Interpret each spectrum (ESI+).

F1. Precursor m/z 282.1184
strong (>30%): 228.0866 [C10H14NO5+ (3 H2O lost)] 246.0974 [C10H16NO6+ (2 H2O lost)] 264.1078 [C10H18NO7+ (H2O lost)]
medium (5-30%): 84.0445 [C4H6NO+] 96.0443 [C5H6NO+] 110.0606 [C6H8NO+] 114.0551 [C5H8NO2+] 132.0656 [C5H10NO3+] 144.0656 [C6H10NO3+] 150.0772 [C5H12NO4+] 168.0658 [C8H10NO3+] 174.0765 [C7H12NO4+] 210.0762 [C10H12NO4+ (H8O4 lost)] 282.1184 [C10H20NO8+ precursor]
C10H20NO8+; most likely C10H19NO8 as [M+H]+. No structure assigned. Observed at 20 s.

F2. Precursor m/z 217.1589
strong (>30%): 217.1589 [C15H21O+ precursor]
medium (5-30%): 119.0859 [C9H11+ (C6H10O lost)] 147.1173 [C11H15+ (C4H6O lost)]
weak (<5%): 81.0862 199.1470
Ion formula C15H21O+; adduct and structure open. Observed at 277 s.
Possible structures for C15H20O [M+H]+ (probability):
1-(9-methylspiro[4.5]deca-7,9-dien-10-yl)but-2-en-1-one, CC=CC(=O)C1=C(C)C=CCC12CCCC2 0.06
1-(9-methylspiro[4.5]deca-2,8-dien-10-yl)but-2-en-1-one, CC=CC(=O)C1C(C)=CCCC12CC=CC2 0.04
other 0.90

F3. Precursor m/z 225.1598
strong (>30%): 207.1496 [C12H19N2O+ (H2O lost)] 225.1600 [C12H21N2O2+ precursor]
weak (<5%): 95.0604 [C5H7N2+] 96.0687 99.0439 [C5H7O2+] 128.9949
C12H21N2O2+; most likely C12H20N2O2 as [M+H]+. No structure assigned. Observed at 145 s.

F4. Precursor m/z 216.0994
strong (>30%): 157.0262 [C8H6NaO2+ (C3H9N lost)]
medium (5-30%): 158.0296 185.0355 194.0418 216.1003 [C11H15NNaO2+ precursor]
weak (<5%): 80.9481 151.0240 157.8333
Ion formula C11H15NNaO2+; adduct and structure open. This ion alone may not settle the call. Observed at 211 s.

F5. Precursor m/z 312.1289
strong (>30%): 258.0976 [C11H16NO6+ (3 H2O lost)] 276.1084 [C11H18NO7+ (2 H2O lost)] 294.1194 [C11H20NO8+ (H2O lost)]
medium (5-30%): 110.0603 [C6H8NO+] 132.0655 [C5H10NO3+] 144.0659 [C6H10NO3+] 156.0657 [C7H10NO3+] 174.0765 [C7H12NO4+] 198.0759 [C9H12NO4+] 210.0768 [C10H12NO4+] 214.0014 215.0002 277.1129 312.1247
C11H22NO9+; most likely C11H21NO9 as [M+H]+. No structure assigned. Observed at 20 s.

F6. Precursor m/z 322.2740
strong (>30%): 262.2534 [C18H32N+ (C2H4O2 lost)]
medium (5-30%): 67.0545 [C5H7+] 79.0548 [C6H7+] 91.0542 [C7H7+] 93.0699 [C7H9+] 94.0653 [C6H8N+] 119.0857 [C9H11+] 188.2172 235.1322 263.2567
Ion formula C20H36NO2+; adduct and structure open. Observed at 383 s.

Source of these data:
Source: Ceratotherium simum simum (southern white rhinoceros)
Instrument: Q Exactive
Run details: material: feces; latitude and longitude as deposited: 32.88 N, 117.23 W; sex: female; method: C18 reverse phase, positive ESI, Q Exactive; extract: methanol-water (1:1); setting: zoo; health: healthy
Dataset: SD Zoo - Rhino fecal samples 2019
